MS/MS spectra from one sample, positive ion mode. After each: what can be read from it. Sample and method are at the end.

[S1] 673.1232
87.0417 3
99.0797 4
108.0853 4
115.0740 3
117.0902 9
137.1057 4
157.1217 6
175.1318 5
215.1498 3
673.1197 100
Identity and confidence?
Precursor ion composition C21H22FN10O15+; no structure assigned. Eluted at 539 s.
Assigned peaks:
- 99.0797: C6H11O+
- 117.0902: C6H13O2+
- 157.1217: C9H17O2+
- 673.1197: precursor

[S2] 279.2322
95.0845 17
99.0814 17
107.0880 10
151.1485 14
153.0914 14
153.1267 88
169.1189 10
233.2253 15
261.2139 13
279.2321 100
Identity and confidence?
Ion formula C18H31O2+; adduct and structure open. Eluted at 374 s.
Assigned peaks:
- 95.0845: C7H11+
- 151.1485: C11H19+
- 153.0914: C9H13O2+
- 153.1267: C10H17O+
- 233.2253: C17H29+ (CH2O2 lost)
- 279.2321: precursor

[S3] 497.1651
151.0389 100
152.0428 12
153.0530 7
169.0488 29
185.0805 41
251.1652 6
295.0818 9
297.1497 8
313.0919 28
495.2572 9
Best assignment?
Ion C23H29O12+, likely [M+H]+ of C23H28O12; structure open. Class: Tannins. Eluted at 189 s.
Structure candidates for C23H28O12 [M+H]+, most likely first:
- COc1cc(C(=O)OCC2OC(Oc3cc(OC)c(OC)c(OC)c3)C(O)C(O)C2O)ccc1O: 0.44
- none of these: 0.56
Assigned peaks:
- 151.0389: C8H7O3+
- 169.0488: C8H9O4+
- 185.0805: C9H13O4+
- 295.0818: C14H15O7+
- 313.0919: C14H17O8+

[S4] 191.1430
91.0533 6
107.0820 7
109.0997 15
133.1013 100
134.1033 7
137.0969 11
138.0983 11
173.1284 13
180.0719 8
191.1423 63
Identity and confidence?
Ion formula C13H19O+; adduct and structure open. Eluted at 171 s.
Structure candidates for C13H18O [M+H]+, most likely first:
- 4-(2,4,4-trimethylcyclohexa-1,5-dien-1-yl)but-3-en-2-one, CC(=O)C=CC1=C(C)CC(C)(C)C=C1: 0.09
- Megastigmatrienone, C=CC=CC1C(C)=CC(=O)CC1(C)C: 0.09
- 4-(2,6,6-trimethylcyclohex-2-en-1-ylidene)but-3-en-2-one, CC(=O)C=C=C1C(C)=CCCC1(C)C: 0.04
- none of these: 0.78
Assigned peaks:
- 91.0533: C7H7+
- 133.1013: C10H13+ (C3H6O lost)
- 137.0969: C9H13O+ (C4H6 lost)
- 191.1423: precursor

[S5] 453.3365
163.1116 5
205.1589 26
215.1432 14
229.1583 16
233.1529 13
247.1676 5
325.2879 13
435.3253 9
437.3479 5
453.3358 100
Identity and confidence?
Ion formula C30H45O3+; adduct and structure open. Eluted at 412 s.
Assigned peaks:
- 163.1116: C11H15O+
- 205.1589: C14H21O+
- 215.1432: C15H19O+
- 229.1583: C16H21O+
- 233.1529: C15H21O2+
- 325.2879: C24H37+
- 435.3253: C30H43O2+ (H2O lost)
- 453.3358: precursor

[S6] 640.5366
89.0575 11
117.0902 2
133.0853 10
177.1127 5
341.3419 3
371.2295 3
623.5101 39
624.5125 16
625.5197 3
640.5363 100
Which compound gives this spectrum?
Ion C34H74NO9+, likely [M+NH4]+ of C34H70O9; structure open. Class: Organooxygen compounds. Eluted at 497 s.
Structure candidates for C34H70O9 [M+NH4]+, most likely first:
- CCCCCCCCCCCCCCCCCCOCCOCCOCCOCCOCCOCCOCCOCCO: 0.43
- none of these: 0.57
Assigned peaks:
- 117.0902: C6H13O2+
- 341.3419: C22H45O2+
- 623.5101: C34H71O9+ (NH3 lost)
- 640.5363: precursor
